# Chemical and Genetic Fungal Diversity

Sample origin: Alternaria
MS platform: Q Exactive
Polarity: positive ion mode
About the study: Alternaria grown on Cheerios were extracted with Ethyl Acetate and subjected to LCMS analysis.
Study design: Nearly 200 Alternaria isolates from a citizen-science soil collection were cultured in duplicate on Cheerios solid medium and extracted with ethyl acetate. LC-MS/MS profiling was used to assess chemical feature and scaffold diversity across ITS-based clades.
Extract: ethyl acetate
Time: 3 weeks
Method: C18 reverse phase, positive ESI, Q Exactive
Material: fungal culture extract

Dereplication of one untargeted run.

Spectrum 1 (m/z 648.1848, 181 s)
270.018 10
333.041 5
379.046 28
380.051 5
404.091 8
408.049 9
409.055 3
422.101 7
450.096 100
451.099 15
No annotation.

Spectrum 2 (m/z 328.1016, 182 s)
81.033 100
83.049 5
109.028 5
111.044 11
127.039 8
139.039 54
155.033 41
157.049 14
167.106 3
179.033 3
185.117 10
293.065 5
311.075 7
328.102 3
Ion formula C14H18NO8+; adduct and structure open.
Peak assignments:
81.033 C5H5O+
83.049 C5H7O+
109.028 C6H5O2+
111.044 C6H7O2+
127.039 C6H7O3+
139.039 C7H7O3+
155.033 C7H7O4+
157.049 C7H9O4+
293.065 C14H13O7+ loss of H2O + NH3
311.075 C14H15O8+ loss of NH3
328.102 C14H18NO8+ precursor

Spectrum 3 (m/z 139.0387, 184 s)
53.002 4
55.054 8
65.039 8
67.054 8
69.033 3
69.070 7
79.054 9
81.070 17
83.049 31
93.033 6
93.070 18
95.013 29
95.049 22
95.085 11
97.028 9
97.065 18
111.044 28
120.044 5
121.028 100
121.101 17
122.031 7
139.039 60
Ion formula C7H7O3+; adduct and structure open. Co-elutes with 2, which gives this ion as a fragment: possibly formed in the source.
Peak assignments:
53.002 C3HO+ loss of C4H6O2
55.054 C4H7+ loss of C3O3
65.039 C5H5+ loss of C2H2O3
67.054 C5H7+ loss of C2O3
83.049 C5H7O+ loss of C2O2
93.033 C6H5O+ loss of CH2O2
95.013 C5H3O2+ loss of C2H4O
95.049 C6H7O+ loss of CO2
97.028 C5H5O2+ loss of C2H2O
111.044 C6H7O2+ loss of CO
121.028 C7H5O2+ loss of H2O
139.039 C7H7O3+ precursor

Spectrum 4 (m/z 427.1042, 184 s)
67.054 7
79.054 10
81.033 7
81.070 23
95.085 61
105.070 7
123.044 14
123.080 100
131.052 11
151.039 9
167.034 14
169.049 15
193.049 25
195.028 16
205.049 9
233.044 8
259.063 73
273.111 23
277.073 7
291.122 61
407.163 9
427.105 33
Ion C19H23O9S+, likely [M+H]+ of C19H22O9S; structure open. Likely class: Macrolides and analogues.
Peak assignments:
67.054 C5H7+
79.054 C6H7+
81.033 C5H5O+
81.070 C6H9+
95.085 C7H11+
105.070 C8H9+
123.044 C7H7O2+
123.080 C8H11O+
131.052 C6H11OS+
151.039 C8H7O3+
167.034 C8H7O4+
169.049 C8H9O4+
193.049 C10H9O4+
195.028 C9H7O5+
205.049 C11H9O4+
233.044 C12H9O5+
259.063 C11H15O5S+
273.111 C16H17O4+
277.073 C11H17O6S+
291.122 C16H19O5+
427.105 C19H23O9S+ precursor
Possible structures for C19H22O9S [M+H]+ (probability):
0.07 CC1CCCC(S(=O)CC(=O)C(=O)O)CC(=O)c2c(O)cc(O)cc2CC(=O)O1 (in silico)
0.05 Cyclosulfoxicurvularin, CC1CCCC2C(C(=O)c3c(O)cc(O)cc3CC(=O)O1)C(O)(C(=O)O)C[S+]2[O-]
0.88 none of these

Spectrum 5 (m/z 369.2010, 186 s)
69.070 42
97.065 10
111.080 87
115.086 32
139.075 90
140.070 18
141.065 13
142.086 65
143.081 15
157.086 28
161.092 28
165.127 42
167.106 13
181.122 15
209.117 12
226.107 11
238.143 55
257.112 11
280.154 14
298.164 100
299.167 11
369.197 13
Ion formula C18H29N2O6+; adduct and structure open.
Peak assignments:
69.070 C5H9+
97.065 C6H9O+
111.080 C7H11O+
115.086 C5H11N2O+
139.075 C8H11O2+
140.070 C7H10NO2+
141.065 C6H9N2O2+
142.086 C7H12NO2+
143.081 C6H11N2O2+
157.086 C8H13O3+
161.092 C6H13N2O3+
165.127 C11H17O+
167.106 C10H15O2+
181.122 C11H17O2+
209.117 C12H17O3+
226.107 C11H16NO4+
238.143 C13H20NO3+
257.112 C11H17N2O5+
280.154 C15H22NO4+ loss of C3H7NO2
298.164 C15H24NO5+ loss of C3H5NO

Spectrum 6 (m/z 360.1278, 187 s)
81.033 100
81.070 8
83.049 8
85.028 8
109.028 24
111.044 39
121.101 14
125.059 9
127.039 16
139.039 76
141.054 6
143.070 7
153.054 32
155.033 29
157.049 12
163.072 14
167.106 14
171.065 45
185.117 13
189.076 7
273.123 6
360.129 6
Ion C15H22NO9+, likely [M+NH4]+ of C15H18O9; structure open.
Peak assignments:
81.033 C5H5O+
81.070 C6H9+
83.049 C5H7O+
85.028 C4H5O2+
109.028 C6H5O2+
111.044 C6H7O2+
125.059 C7H9O2+
127.039 C6H7O3+
139.039 C7H7O3+
141.054 C7H9O3+
143.070 C7H11O3+
153.054 C8H9O3+
155.033 C7H7O4+
157.049 C7H9O4+
167.106 C10H15O2+
171.065 C8H11O4+
185.117 C10H17O3+
189.076 C8H13O5+
360.129 C15H22NO9+ precursor

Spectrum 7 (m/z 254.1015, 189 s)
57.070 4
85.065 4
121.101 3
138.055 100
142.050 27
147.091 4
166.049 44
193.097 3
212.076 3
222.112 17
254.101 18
Ion C12H16NO5+, likely [M+H]+ of C12H15NO5; structure open.
Peak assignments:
138.055 C7H8NO2+
142.050 C6H8NO3+
166.049 C8H8NO3+ loss of C4H8O2
254.101 C12H16NO5+ precursor

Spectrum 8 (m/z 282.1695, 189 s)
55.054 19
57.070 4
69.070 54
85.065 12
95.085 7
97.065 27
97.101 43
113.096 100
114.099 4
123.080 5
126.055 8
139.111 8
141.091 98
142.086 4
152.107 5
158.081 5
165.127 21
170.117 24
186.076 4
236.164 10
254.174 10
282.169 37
Ion formula C15H24NO4+; adduct and structure open.
Peak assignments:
55.054 C4H7+
57.070 C4H9+
69.070 C5H9+
85.065 C5H9O+
95.085 C7H11+
97.065 C6H9O+
97.101 C7H13+
113.096 C7H13O+
123.080 C8H11O+
126.055 C6H8NO2+
139.111 C9H15O+
141.091 C8H13O2+
152.107 C9H14NO+
158.081 C7H12NO3+
165.127 C11H17O+
170.117 C9H16NO2+
186.076 C8H12NO4+ loss of C7H12
236.164 C14H22NO2+ loss of CH2O2
254.174 C14H24NO3+ loss of CO
282.169 C15H24NO4+ precursor

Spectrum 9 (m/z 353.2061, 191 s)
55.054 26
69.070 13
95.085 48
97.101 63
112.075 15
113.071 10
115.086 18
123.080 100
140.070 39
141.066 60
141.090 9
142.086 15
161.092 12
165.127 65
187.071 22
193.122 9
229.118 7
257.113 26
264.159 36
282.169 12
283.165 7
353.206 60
Ion formula C18H29N2O5+; adduct and structure open.
Peak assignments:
55.054 C4H7+
69.070 C5H9+
95.085 C7H11+
97.101 C7H13+
112.075 C6H10NO+
113.071 C5H9N2O+
115.086 C5H11N2O+
123.080 C8H11O+
140.070 C7H10NO2+
141.066 C6H9N2O2+
141.090 C8H13O2+
142.086 C7H12NO2+
161.092 C6H13N2O3+
165.127 C11H17O+
187.071 C7H11N2O4+
193.122 C12H17O2+
229.118 C10H17N2O4+
257.113 C11H17N2O5+ loss of C7H12
264.159 C15H22NO3+ loss of C3H7NO2
282.169 C15H24NO4+ loss of C3H5NO
283.165 C14H23N2O4+ loss of C4H6O
353.206 C18H29N2O5+ precursor

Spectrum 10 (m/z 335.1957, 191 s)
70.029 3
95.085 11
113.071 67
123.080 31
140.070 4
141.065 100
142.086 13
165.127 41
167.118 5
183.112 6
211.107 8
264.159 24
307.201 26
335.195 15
Ion formula C18H27N2O4+; adduct and structure open. Likely class: Carboxylic acids and derivatives.
Peak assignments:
95.085 C7H11+
113.071 C5H9N2O+
123.080 C8H11O+
141.065 C6H9N2O2+
142.086 C7H12NO2+
165.127 C11H17O+
167.118 C9H15N2O+
183.112 C9H15N2O2+
211.107 C10H15N2O3+
264.159 C15H22NO3+ loss of C3H5NO
307.201 C17H27N2O3+ loss of CO
335.195 C18H27N2O4+ precursor

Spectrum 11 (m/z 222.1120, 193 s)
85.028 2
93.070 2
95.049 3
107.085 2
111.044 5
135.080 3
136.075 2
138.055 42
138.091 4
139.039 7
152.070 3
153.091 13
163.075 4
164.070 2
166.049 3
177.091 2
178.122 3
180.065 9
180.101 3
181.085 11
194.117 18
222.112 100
Ion formula C12H16NO3+; adduct and structure open.
Peak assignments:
85.028 C4H5O2+
93.070 C7H9+
95.049 C6H7O+
107.085 C8H11+
111.044 C6H7O2+
135.080 C9H11O+ loss of C3H5NO2
136.075 C8H10NO+ loss of C4H6O2
138.055 C7H8NO2+ loss of C5H8O
138.091 C8H12NO+ loss of C4H4O2
139.039 C7H7O3+ loss of C5H9N
152.070 C8H10NO2+ loss of C4H6O
153.091 C9H13O2+ loss of C3H3NO
163.075 C10H11O2+ loss of C2H5NO
164.070 C9H10NO2+ loss of C3H6O
166.049 C8H8NO3+ loss of C4H8
177.091 C11H13O2+ loss of CH3NO
178.122 C11H16NO+ loss of CO2
180.065 C9H10NO3+ loss of C3H6
180.101 C10H14NO2+ loss of C2H2O
181.085 C10H13O3+ loss of C2H3N
194.117 C11H16NO2+ loss of CO
222.112 C12H16NO3+ precursor

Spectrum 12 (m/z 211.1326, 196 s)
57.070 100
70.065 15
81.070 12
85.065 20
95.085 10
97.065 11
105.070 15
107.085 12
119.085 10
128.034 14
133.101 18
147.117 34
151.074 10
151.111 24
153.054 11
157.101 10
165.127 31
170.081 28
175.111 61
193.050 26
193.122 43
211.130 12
The ion is best explained as C12H19O3+.
Peak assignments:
57.070 C4H9+
81.070 C6H9+
85.065 C5H9O+
95.085 C7H11+
97.065 C6H9O+
105.070 C8H9+
107.085 C8H11+
119.085 C9H11+ loss of C3H8O3
133.101 C10H13+ loss of C2H6O3
147.117 C11H15+ loss of CH2O2 + H2O
151.111 C10H15O+ loss of C2H4O2
153.054 C8H9O3+ loss of C4H10
157.101 C12H13+ loss of 3 H2O
165.127 C11H17O+ loss of CH2O2
175.111 C12H15O+ loss of 2 H2O
193.122 C12H17O2+ loss of H2O
211.130 C12H19O3+ precursor

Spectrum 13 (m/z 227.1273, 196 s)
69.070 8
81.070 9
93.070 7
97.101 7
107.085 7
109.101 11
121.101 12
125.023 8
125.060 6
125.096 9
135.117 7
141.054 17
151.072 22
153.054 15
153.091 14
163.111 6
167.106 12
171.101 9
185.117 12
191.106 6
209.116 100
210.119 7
Ion C12H19O4+, likely [M+H]+ of C12H18O4; structure open. Likely class: Pyrans.
Peak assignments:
69.070 C5H9+
81.070 C6H9+
93.070 C7H9+
97.101 C7H13+
107.085 C8H11+
109.101 C8H13+
125.023 C6H5O3+
125.060 C7H9O2+
125.096 C8H13O+
135.117 C10H15+ loss of C2H4O4
141.054 C7H9O3+ loss of C5H10O
153.054 C8H9O3+ loss of C4H10O
153.091 C9H13O2+ loss of C3H6O2
163.111 C11H15O+ loss of CH2O2 + H2O
167.106 C10H15O2+ loss of C2H4O2
171.101 C9H15O3+ loss of C3H4O
185.117 C10H17O3+ loss of C2H2O
191.106 C12H15O2+ loss of 2 H2O
209.116 C12H17O3+ loss of H2O
Possible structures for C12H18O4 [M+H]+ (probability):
0.22 Diapopyrone, Cc1c(O)cc(CCC(C)C(C)O)oc1=O
0.06 Sydowiones B, CCC(C)C(O)Cc1cc(O)c(C)c(=O)o1
0.72 none of these

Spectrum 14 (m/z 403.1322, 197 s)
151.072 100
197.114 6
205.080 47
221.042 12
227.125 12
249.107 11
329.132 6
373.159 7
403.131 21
Unknown.

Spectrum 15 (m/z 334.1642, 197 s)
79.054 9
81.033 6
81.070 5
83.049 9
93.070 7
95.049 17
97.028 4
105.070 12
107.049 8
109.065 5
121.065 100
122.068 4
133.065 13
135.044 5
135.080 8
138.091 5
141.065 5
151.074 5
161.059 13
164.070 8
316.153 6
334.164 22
Ion formula C18H24NO5+; adduct and structure open.
Peak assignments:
79.054 C6H7+
81.033 C5H5O+
81.070 C6H9+
83.049 C5H7O+
93.070 C7H9+
95.049 C6H7O+
97.028 C5H5O2+
105.070 C8H9+
107.049 C7H7O+
109.065 C7H9O+
121.065 C8H9O+
133.065 C9H9O+
135.044 C8H7O2+
135.080 C9H11O+
138.091 C8H12NO+
161.059 C10H9O2+
164.070 C9H10NO2+
316.153 C18H22NO4+ loss of H2O
334.164 C18H24NO5+ precursor

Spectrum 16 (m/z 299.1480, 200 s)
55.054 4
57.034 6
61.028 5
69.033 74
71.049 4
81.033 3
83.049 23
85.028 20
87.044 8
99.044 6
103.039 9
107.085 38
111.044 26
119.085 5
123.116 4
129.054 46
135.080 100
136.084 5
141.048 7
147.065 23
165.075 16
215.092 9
Ion C15H23O6+, likely [M+H]+ of C15H22O6; structure open.
Peak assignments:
55.054 C4H7+
57.034 C3H5O+
61.028 C2H5O2+
69.033 C4H5O+
71.049 C4H7O+
83.049 C5H7O+
85.028 C4H5O2+
87.044 C4H7O2+
99.044 C5H7O2+
103.039 C4H7O3+
107.085 C8H11+
111.044 C6H7O2+
119.085 C9H11+
129.054 C6H9O3+
135.080 C9H11O+
147.065 C6H11O4+
165.075 C6H13O5+
215.092 C10H15O5+ loss of C5H8O
Possible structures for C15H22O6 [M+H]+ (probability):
0.14 Cc1ccc(C2OCC(O)C(C(O)C(O)CO)O2)cc1C
0.11 Cc1ccc(C2OC(CO)C(O)C(C(O)CO)O2)cc1C
0.05 Cc1ccc(C2OCC(O)C(C(O)C(O)CO)O2)c(C)c1
0.70 none of these

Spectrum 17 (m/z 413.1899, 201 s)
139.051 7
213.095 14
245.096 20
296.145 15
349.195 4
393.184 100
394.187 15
Unassigned.

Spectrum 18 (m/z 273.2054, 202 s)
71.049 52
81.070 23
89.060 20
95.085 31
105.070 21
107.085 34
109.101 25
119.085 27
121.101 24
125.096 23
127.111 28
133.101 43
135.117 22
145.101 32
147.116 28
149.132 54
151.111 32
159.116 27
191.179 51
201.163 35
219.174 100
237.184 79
Ion C15H29O4+, likely [M+H]+ of C15H28O4; structure open.
Peak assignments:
71.049 C4H7O+
81.070 C6H9+
95.085 C7H11+
105.070 C8H9+
107.085 C8H11+
109.101 C8H13+
119.085 C9H11+
125.096 C8H13O+
127.111 C8H15O+
133.101 C10H13+
135.117 C10H15+
145.101 C11H13+
147.116 C11H15+
149.132 C11H17+
159.116 C12H15+
191.179 C14H23+ loss of CH6O4
201.163 C15H21+ loss of H8O4
219.174 C15H23O+ loss of 3 H2O
237.184 C15H25O2+ loss of 2 H2O

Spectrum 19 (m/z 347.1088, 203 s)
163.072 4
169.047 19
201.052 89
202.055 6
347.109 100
Ion C16H20NaO7+, likely [M+Na]+ of C16H20O7; structure open.
Peak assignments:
163.072 C8H12NaO2+
169.047 C6H10NaO4+
201.052 C10H10NaO3+
347.109 C16H20NaO7+ precursor

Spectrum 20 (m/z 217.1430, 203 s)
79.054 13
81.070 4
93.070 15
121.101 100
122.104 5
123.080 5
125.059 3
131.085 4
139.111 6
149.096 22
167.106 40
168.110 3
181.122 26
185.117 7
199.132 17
Ion C11H21O4+, likely [M+H]+ of C11H20O4; structure open.
Peak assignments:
79.054 C6H7+
81.070 C6H9+
93.070 C7H9+
123.080 C8H11O+ loss of C3H10O3
139.111 C9H15O+ loss of C2H6O3
149.096 C10H13O+ loss of CH8O3
167.106 C10H15O2+ loss of CH6O2
181.122 C11H17O2+ loss of 2 H2O
185.117 C10H17O3+ loss of CH4O
199.132 C11H19O3+ loss of H2O

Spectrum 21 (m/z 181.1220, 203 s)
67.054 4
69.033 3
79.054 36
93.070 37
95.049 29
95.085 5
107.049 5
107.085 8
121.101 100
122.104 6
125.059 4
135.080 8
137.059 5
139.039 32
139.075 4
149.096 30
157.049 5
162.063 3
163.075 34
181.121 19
Ion formula C11H17O2+; adduct and structure open.
Peak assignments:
79.054 C6H7+
93.070 C7H9+ loss of C4H8O2
95.049 C6H7O+ loss of C5H10O
95.085 C7H11+ loss of C4H6O2
107.049 C7H7O+ loss of C4H10O
107.085 C8H11+ loss of C3H6O2
135.080 C9H11O+ loss of C2H6O
137.059 C8H9O2+ loss of C3H8
139.075 C8H11O2+ loss of C3H6
149.096 C10H13O+ loss of CH4O
181.121 C11H17O2+ precursor

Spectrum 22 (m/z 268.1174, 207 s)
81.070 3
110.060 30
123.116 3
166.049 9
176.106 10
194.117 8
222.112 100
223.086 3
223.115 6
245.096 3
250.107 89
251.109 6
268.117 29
Ion C13H18NO5+, likely [M+H]+ of C13H17NO5; structure open.
Peak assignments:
110.060 C6H8NO+
166.049 C8H8NO3+
176.106 C11H14NO+ loss of C2H4O4
194.117 C11H16NO2+ loss of C2H2O3
222.112 C12H16NO3+ loss of CH2O2
250.107 C13H16NO4+ loss of H2O
268.117 C13H18NO5+ precursor

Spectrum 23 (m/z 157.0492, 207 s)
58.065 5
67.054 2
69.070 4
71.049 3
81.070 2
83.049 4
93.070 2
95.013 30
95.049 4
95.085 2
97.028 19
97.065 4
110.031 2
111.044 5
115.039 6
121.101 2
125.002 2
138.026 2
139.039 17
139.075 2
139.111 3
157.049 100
Ion formula C7H9O4+; adduct and structure open.
Peak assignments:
67.054 C5H7+ loss of C2H2O4
69.070 C5H9+ loss of C2O4
71.049 C4H7O+ loss of C3H2O3
83.049 C5H7O+ loss of C2H2O3
95.013 C5H3O2+ loss of C2H6O2
95.049 C6H7O+ loss of CH2O3
97.028 C5H5O2+ loss of C2H4O2
111.044 C6H7O2+ loss of CH2O2
115.039 C5H7O3+ loss of C2H2O
139.039 C7H7O3+ loss of H2O
157.049 C7H9O4+ precursor

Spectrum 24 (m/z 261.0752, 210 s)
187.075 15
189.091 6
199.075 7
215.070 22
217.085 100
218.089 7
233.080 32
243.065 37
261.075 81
Ion formula C14H13O5+; adduct and structure open. May be an in-source fragment.
Peak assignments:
187.075 C12H11O2+ loss of C2H2O3
189.091 C12H13O2+ loss of C2O3
199.075 C13H11O2+ loss of CH2O3
215.070 C13H11O3+ loss of CH2O2
217.085 C13H13O3+ loss of CO2
233.080 C13H13O4+ loss of CO
243.065 C14H11O4+ loss of H2O
261.075 C14H13O5+ precursor

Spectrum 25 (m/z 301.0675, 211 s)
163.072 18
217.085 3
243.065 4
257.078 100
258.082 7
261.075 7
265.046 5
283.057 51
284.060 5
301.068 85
Ion C14H14NaO6+, likely [M+Na]+ of C14H14O6; structure open.
Peak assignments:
257.078 C13H14NaO4+ loss of CO2
261.075 C14H13O5+ loss of HNaO
283.057 C14H12NaO5+ loss of H2O
301.068 C14H14NaO6+ precursor
Possible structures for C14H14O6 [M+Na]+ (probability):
0.12 Alternarienonic acid, COc1cc(O)c(C(=O)O)c(C2=C(C)CC(O)C2=O)c1
0.03 COc1cc(O)c2c(c1)C(C(=O)O)=C(C)CC(O)C2=O
0.85 none of these
